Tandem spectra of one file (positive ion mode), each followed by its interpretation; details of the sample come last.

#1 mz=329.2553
strong (>30%): 329.2552 [C16H33N4O3+ precursor]
medium (5-30%): 70.0651 [C4H8N+] 112.0871 [C5H10N3+] 116.0708 [C5H10NO2+] 158.0929 [C6H12N3O2+ (loss of C10H21NO)] 175.1193 [C6H15N4O2+ (loss of C10H18O)]
weak (<5%): 72.0804 [C4H10N+] 85.1011 [C6H13+] 95.0856 [C7H11+]
Result: Likely formula C16H32N4O3 ([M+H]+, ion C16H33N4O3+). Likely class: Carboxylic acids and derivatives. Confidence 0.99. It comes off at 7.3 min.

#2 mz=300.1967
strong (>30%): 173.0842 [C11H11NO+•] 282.1861 [C19H24NO+ (loss of H2O)] 300.1965 [C19H26NO2+ precursor]
medium (5-30%): 84.0805 [C5H10N+] 129.1032 184.0762 [C12H10NO+ (loss of C7H16O)] 198.0915 [C13H12NO+ (loss of C6H14O)] 210.1498 [C12H20NO2+ (loss of C7H6)] 212.1071 [C14H14NO+ (loss of C5H12O)] 228.1601
weak (<5%): 144.0811 [C10H10N+ (loss of C9H16O2)]
Result: Likely formula C19H25NO2 ([M+H]+, ion C19H26NO2+). Likely class: Quinolines and derivatives. Confidence 0.94. It comes off at 7.3 min.
Possible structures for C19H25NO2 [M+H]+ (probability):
  1-hydroxy-3-methyl-2-[(E)-non-2-enyl]quinolin-4-one, CCCCCCC=CCc1c(C)c(=O)c2ccccc2n1O (0.29)
  2-[(E)-1-hydroxynon-2-enyl]-3-methyl-1H-quinolin-4-one, CCCCCCC=CC(O)c1[nH]c2ccccc2c(=O)c1C (0.08)
  none of these (0.63)

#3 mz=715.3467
strong (>30%): 70.0647 [C4H8N+] 229.1554 [C11H21N2O3+]
medium (5-30%): 217.1343 [C13H17N2O+] 473.2769 715.3489 [C35H51N6O8S+ precursor]
weak (<5%): 167.0825 183.1498 245.1296 340.1349 487.2035
Result: Likely formula C35H50N6O8S ([M+H]+, ion C35H51N6O8S+). Likely class: Polypeptides. Confidence 0.92. It comes off at 7.5 min.

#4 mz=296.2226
strong (>30%): 278.2120 [C17H28NO2+ (loss of H2O)] 296.2226 [C17H30NO3+ precursor]
medium (5-30%): 115.0390 [C5H7O3+ (loss of C12H23N)] 146.0599 [C9H8NO+ (loss of C8H22O2)] 173.0845
weak (<5%): 95.0856 [C7H11+]
Result: Ion formula probably C17H30NO3+. Confidence 0.70. It comes off at 7.6 min.

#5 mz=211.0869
strong (>30%): 169.0761 [C11H9N2+ (loss of C2H2O)] 193.0761 [C13H9N2+ (loss of H2O)] 211.0867 [C13H11N2O+ precursor]
medium (5-30%): 167.0602 [C11H7N2+ (loss of C2H4O)]
weak (<5%): 70.0645 86.0958 115.0541 [C9H7+ (loss of C4H4N2O)]
Result: 1-acetyl beta carboline, CC(=O)c1nccc2c1[nH]c1ccccc12; C13H10N2O, [M+H]+. No standard was run. Likely class: Harmala alkaloids. Confidence 0.92. It comes off at 7.6 min.
Possible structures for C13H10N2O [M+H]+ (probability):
  1-acetyl beta carboline, CC(=O)c1nccc2c1[nH]c1ccccc12 (0.92)
  none of these (0.08)

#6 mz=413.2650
strong (>30%): 84.0804 [C5H10N+] 130.0862 [C6H12NO2+] 413.2644 [C21H37N2O6+ precursor]
medium (5-30%): 83.0849 [C6H11+] 127.0864 [C6H11N2O+] 147.1131 [C6H15N2O2+] 167.1430 [C11H19O+] 221.1540 [C14H21O2+ (loss of C7H16N2O4)] 349.2492 [C20H33N2O3+ (loss of CH2O2 + H2O)] 395.2540 [C21H35N2O5+ (loss of H2O)]
weak (<5%): 85.0837 95.0855 97.1010 [C7H13+] 165.1010 331.2380 [C20H31N2O2+ (loss of CH6O4)] 377.2445
Result: Likely formula C21H36N2O6 ([M+H]+, ion C21H37N2O6+). Likely class: Carboxylic acids and derivatives. Confidence 0.97. It comes off at 7.7 min.

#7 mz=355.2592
strong (>30%): 84.0805 [C5H10N+] 130.0863 [C6H12NO2+] 147.1131 [C6H15N2O2+] 355.2597 [C19H35N2O4+ precursor]
medium (5-30%): 97.1016 [C7H13+] 125.0600 [C7H9O2+] 209.1541 [C13H21O2+ (loss of C6H14N2O2)]
weak (<5%): 68.9966 85.0834 93.0702 109.0646 111.0441 [C6H7O2+] 153.0912 [C9H13O2+] 167.1435 [C11H19O+ (loss of C8H16N2O3)]
Result: Likely formula C19H34N2O4 ([M+H]+, ion C19H35N2O4+). Likely class: Carboxylic acids and derivatives. Confidence 0.86. It comes off at 7.7 min.

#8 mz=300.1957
strong (>30%): 282.1856 [C19H24NO+ (loss of H2O)] 300.1953 [C19H26NO2+ precursor]
medium (5-30%): 173.0834 [C11H11NO+•] 184.0761 [C12H10NO+ (loss of C7H16O)] 197.0836 [C13H11NO+•] 210.0920 224.1069
weak (<5%): 168.0051
Result: Likely formula C19H25NO2 ([M+H]+, ion C19H26NO2+). Likely class: Quinolines and derivatives. Confidence 0.95. It comes off at 7.8 min.
Possible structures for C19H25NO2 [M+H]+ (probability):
  2-[(E)-1-hydroxynon-2-enyl]-3-methyl-1H-quinolin-4-one, CCCCCCC=CC(O)c1[nH]c2ccccc2c(=O)c1C (0.06)
  CCCCCC(O)C=CCc1[nH]c2ccccc2c(=O)c1C (in silico) (0.06)
  none of these (0.88)

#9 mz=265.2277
strong (>30%): 84.0442 [C4H6NO+ (loss of C12H23N)] 120.0810 [C8H10N+ (loss of C8H19NO)] 150.0916 [C9H12NO+ (loss of C7H17N)] 248.2016 [C16H26NO+ (loss of NH3)] 265.2282 [C16H29N2O+ precursor]
medium (5-30%): 136.0755 [C8H10NO+ (loss of C8H19N)] 166.0870 182.1903 [C12H24N+ (loss of C4H5NO)] 220.1700 [C14H22NO+ (loss of C2H7N)]
weak (<5%): 94.0652 103.0544 108.0807 [C7H10N+ (loss of C9H19NO)]
Result: Ion formula probably C16H29N2O+. Confidence 0.84. It comes off at 8.1 min.

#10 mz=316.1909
strong (>30%): 298.1802 [C19H24NO2+ (loss of H2O)]
medium (5-30%): 173.0833 [C11H11NO+•] 184.0755 [C12H10NO+ (loss of C7H16O2)] 186.0918 [C12H12NO+ (loss of C7H14O2)] 198.0915 [C13H12NO+ (loss of C6H14O2)] 210.0910 224.1075 316.1910 [C19H26NO3+ precursor]
weak (<5%): 120.0809 144.0800 238.1221 [C16H16NO+ (loss of C3H10O2)]
Result: Likely formula C19H25NO3 ([M+H]+, ion C19H26NO3+). Confidence 0.89. It comes off at 8.2 min.

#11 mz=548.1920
strong (>30%): 107.0492 [C7H7O+] 158.1178 [C8H16NO2+] 277.1220 530.1808 [C23H36N3O5S3+ (loss of H2O)] 548.1913 [C23H38N3O6S3+ precursor]
medium (5-30%): 79.0540 [C6H7+] 88.0396 [C3H6NO2+] 99.0259 [C5H7S+] 104.0532 [C4H10NS+] 140.1070 [C8H14NO+] 176.1283 [C8H18NO3+] 214.0361 [C9H12NOS2+] 227.1393 [C11H19N2O3+] 373.0722 [C15H21N2O3S3+ (loss of C8H17NO3)]
weak (<5%): 70.0643 [C4H8N+]
Result: Likely formula C23H37N3O6S3 ([M+H]+, ion C23H38N3O6S3+). Likely class: Peptidomimetics. Confidence 0.94. It comes off at 8.2 min.

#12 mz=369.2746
strong (>30%): 125.0599 [C7H9O2+] 369.2754 [C20H37N2O4+ precursor]
medium (5-30%): 84.0805 [C5H10N+] 97.0646 [C6H9O+] 113.0598 [C6H9O2+] 126.0632 223.1698 [C14H23O2+ (loss of C6H14N2O2)] 351.2649 [C20H35N2O3+ (loss of H2O)]
weak (<5%): 79.0539 81.0695 93.0700 99.0441 107.0854 [C8H11+] 147.1136 163.1485
Result: Likely formula C20H36N2O4 ([M+H]+, ion C20H37N2O4+). Confidence 0.77. It comes off at 8.2 min.

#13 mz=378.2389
strong (>30%): 125.0597 [C7H9O2+] 156.0769 [C6H10N3O2+] 378.2386 [C20H32N3O4+ precursor]
medium (5-30%): 70.0643 [C4H8N+] 97.0646 [C6H9O+] 110.0711 [C5H8N3+] 316.2389 [C19H30N3O+ (loss of CH2O3)] 360.2280 [C20H30N3O3+ (loss of H2O)]
weak (<5%): 318.0602
Result: Likely formula C20H31N3O4 ([M+H]+, ion C20H32N3O4+). Likely class: Carboxylic acids and derivatives. Confidence 0.71. It comes off at 8.2 min.

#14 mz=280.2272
strong (>30%): 149.0834 [C9H11NO+•] 262.2166 [C17H28NO+ (loss of H2O)] 280.2271 [C17H30NO2+ precursor]
medium (5-30%): 167.0943 [C9H13NO2+•]
weak (<5%): 136.0761 278.2110
Result: Likely formula C17H29NO2 ([M+H]+, ion C17H30NO2+). Confidence 0.85. It comes off at 8.3 min.

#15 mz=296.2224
strong (>30%): 278.2119 [C17H28NO2+ (loss of H2O)] 296.2222 [C17H30NO3+ precursor]
medium (5-30%): 110.0597 [C6H8NO+ (loss of C11H22O2)] 120.0810 [C8H10N+ (loss of C9H20O3)] 124.0756 [C7H10NO+ (loss of C10H20O2)] 194.1908 [C13H24N+ (loss of C4H6O3)] 204.1748 [C14H22N+ (loss of C3H8O3)] 222.1854 [C14H24NO+ (loss of C3H6O2)]
weak (<5%): 79.0539 81.0695 [C6H9+] 84.0810 93.0697 [C7H9+] 96.0442 [C5H6NO+] 108.0807 [C7H10N+ (loss of C10H20O3)] 122.0963 132.0808 [C9H10N+ (loss of C8H20O3)] 136.0760 [C8H10NO+ (loss of C9H20O2)] 138.0919 150.0911 164.0700 166.1599 180.1022 182.1894 208.1704 [C13H22NO+ (loss of C4H8O2)] 234.1861 [C15H24NO+ (loss of C2H6O2)] 260.2024 294.2068
Result: Ion formula C17H30NO3+; adduct and structure open. Confidence 0.99. It comes off at 8.3 min.

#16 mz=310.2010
strong (>30%): 128.0707 [C6H10NO2+ (loss of C11H18O2)] 310.2012 [C17H28NO4+ precursor]
medium (5-30%): 82.0646 [C5H8N+] 107.0495 [C7H7O+] 110.0609 [C6H8NO+] 136.0758 [C8H10NO+ (loss of C9H18O3)] 172.0762 194.0815 [C10H12NO3+ (loss of C7H16O)] 220.1697 [C14H22NO+ (loss of C3H6O3)] 292.1911 [C17H26NO3+ (loss of H2O)]
Result: Ion formula C17H28NO4+; adduct and structure open. Confidence 0.99. It comes off at 8.3 min.

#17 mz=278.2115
strong (>30%): 148.0757 [C9H10NO+ (loss of C8H18O)] 278.2117 [C17H28NO2+ precursor]
medium (5-30%): 134.0598 [C8H8NO+ (loss of C9H20O)] 162.0915 [C10H12NO+ (loss of C7H16O)] 167.0940 [C9H13NO2+•] 174.0918 192.1019 [C11H14NO2+ (loss of C6H14)] 260.2013 [C17H26NO+ (loss of H2O)]
weak (<5%): 106.0653 [C7H8N+ (loss of C10H20O2)] 120.0449 122.0598 [C7H8NO+ (loss of C10H20O)] 153.0783 160.0757 176.1070 [C11H14NO+ (loss of C6H14O)] 178.0858 180.1030 [C10H14NO2+ (loss of C7H14)] 188.1081 262.2170
Result: Ion formula C17H28NO2+; adduct and structure open. Confidence 1.00. It comes off at 8.4 min.

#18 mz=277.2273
strong (>30%): 277.2283 [C17H29N2O+ precursor]
medium (5-30%): 133.0763 [C8H9N2+ (loss of C9H20O)] 147.0922 [C9H11N2+ (loss of C8H18O)] 148.0991 [C9H12N2+•] 161.1080 [C10H13N2+ (loss of C7H16O)] 162.1155 [C10H14N2+•] 165.1028 [C9H13N2O+ (loss of C8H16)] 166.1104 [C9H14N2O+•] 175.1234 [C11H15N2+ (loss of C6H14O)] 191.1185 [C11H15N2O+ (loss of C6H14)] 259.2179 [C17H27N2+ (loss of H2O)]
weak (<5%): 106.0653 121.0764 [C7H9N2+ (loss of C10H20O)] 134.0834 [C8H10N2+•] 135.0921 [C8H11N2+ (loss of C9H18O)] 136.0997 149.1065 [C9H13N2+ (loss of C8H16O)] 152.0945 [C8H12N2O+•] 159.0927 173.1082 174.1149 177.1029 [C10H13N2O+ (loss of C7H16)] 179.1187 [C10H15N2O+ (loss of C7H14)] 187.1233 192.1262 [C11H16N2O+•] 193.1324 205.1343 261.2336
Result: Ion formula C17H29N2O+; adduct and structure open. Confidence 0.92. It comes off at 8.5 min.

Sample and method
Species: Burkholderia thailandensis
Instrument: impact II
Preparation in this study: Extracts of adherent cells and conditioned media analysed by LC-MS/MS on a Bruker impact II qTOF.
Material: bacterial culture extract
Strain: E264
Title: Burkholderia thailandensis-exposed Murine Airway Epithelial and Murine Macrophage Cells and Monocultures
